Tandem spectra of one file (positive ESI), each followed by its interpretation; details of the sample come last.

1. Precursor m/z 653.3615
129.1023/190 [C6H13N2O+]
169.1324/79 [C9H17N2O+]
197.1272/83
240.1342/40 [C11H18N3O3+]
244.1311/107
286.1747/182
287.1741/40
351.1628/41
368.1915/63
414.2343/45
465.2417/42
536.3199/44 [C25H42N7O6+ (C4H7NO3 lost)]
564.3109/87 [C26H42N7O7+ (C3H7NO2 lost)]
653.3589/999 [precursor]
Call: Ion C29H49N8O9+, likely [M+H]+ of C29H48N8O9; structure open. Likely class: Polypeptides. Eluted at 100 s.
Possible structures for C29H48N8O9 [M+H]+ (probability): 14% CC(NC(=O)C(NC(=O)C1CCCN1C(=O)C(CCCCN)NC(=O)C(CCC(N)=O)NC(=O)C1CCC(=O)N1)C(C)C)C(=O)O (in silico); 86% other

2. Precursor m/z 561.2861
197.0900/77
214.1176/284 [C9H16N3O3+]
215.1352/72
244.0912/175
244.1282/119 [C10H18N3O4+]
326.1325/103
343.1608/429
344.1630/84
348.1784/60
411.2258/59
456.2445/324 [C20H34N5O7+ (C3H7NO3 lost)]
457.2429/106 [C19H33N6O7+ (C4H8O3 lost)]
559.3268/70
561.2842/999
Call: Ion C23H41N6O10+, likely [M+H]+ of C23H40N6O10; structure open. Likely class: Carboxylic acids and derivatives. Eluted at 101 s.
Possible structures for C23H40N6O10 [M+H]+ (probability): 15% CCC(C)C(NC(=O)C(CCC(=O)O)NC(=O)C(CC(N)=O)NC(=O)C(N)C(C)C)C(=O)NC(CO)C(=O)O (in silico); 85% other

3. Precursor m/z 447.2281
104.0518/55 [C4H10NS+]
147.0759/28 [C5H11N2O3+]
181.0973/30 [C9H13N2O2+]
183.1470/122 [C10H19N2O+]
201.1041/63
211.1441/93 [C11H19N2O2+]
219.1327/112 [C9H19N2O4+]
229.1030/88
229.1533/29 [C11H21N2O3+]
244.1266/42 [C10H18N3O4+]
316.1860/105
342.1842/128
445.2594/30
447.2256/999 [precursor]
Call: Ion C19H35N4O6S+, likely [M+H]+ of C19H34N4O6S; structure open. Eluted at 125 s.
Possible structures for C19H34N4O6S [M+H]+ (probability): 6% CSCCC(N)C(=O)N1CCCC1C(=O)NC(CC(C)C)C(=O)NC(CO)C(=O)O (in silico); 5% CCC(C)C(NC(=O)C1CCCN1C(=O)C(N)CCSC)C(=O)NC(CO)C(=O)O (in silico); 89% other

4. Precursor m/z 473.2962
183.1484/119 [C10H19N2O+]
186.1219/91 [C8H16N3O2+]
201.1252/110
211.1310/99
215.1362/147 [C10H19N2O3+]
229.1543/808 [C11H21N2O3+]
231.1703/999 [C11H23N2O3+]
243.1333/901 [C11H19N2O4+]
244.1361/108
247.1195/113
356.2168/461 [C17H30N3O5+ (C5H11NO2 lost)]
357.2166/161
471.2952/148
473.2925/914 [precursor]
Call: Ion C22H41N4O7+, likely [M+H]+ of C22H40N4O7; structure open. Eluted at 171 s.

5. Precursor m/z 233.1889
79.0987/105
107.0483/273 [C7H7O+ (C9H18 lost)]
111.1154/77 [C8H15+ (C8H10O lost)]
135.0453/90
135.0814/464 [C9H11O+ (C7H14 lost)]
149.0972/206 [C10H13O+ (C6H12 lost)]
150.0977/58
163.0775/77
163.1121/698 [C11H15O+ (C5H10 lost)]
164.1198/80
177.1226/243
190.0077/56
217.1115/65
233.1874/999 [precursor]
Call: Ion formula C16H25O+; adduct and structure open. Eluted at 370 s.

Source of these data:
Species: Staphylococcus epidermidis
Mass spectrometer: maXis
Study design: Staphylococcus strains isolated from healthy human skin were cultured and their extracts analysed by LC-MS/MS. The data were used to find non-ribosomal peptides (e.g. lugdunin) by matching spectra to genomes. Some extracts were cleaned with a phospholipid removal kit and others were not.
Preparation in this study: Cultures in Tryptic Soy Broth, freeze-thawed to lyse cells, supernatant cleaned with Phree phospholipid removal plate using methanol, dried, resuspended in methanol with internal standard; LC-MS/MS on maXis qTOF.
Material: bacterial culture supernatant extract
Extract: methanol
Setting: healthy human skin isolate
Medium: Tryptic Soy Broth
Project: Staphylococcus healthy skin isolates
MassIVE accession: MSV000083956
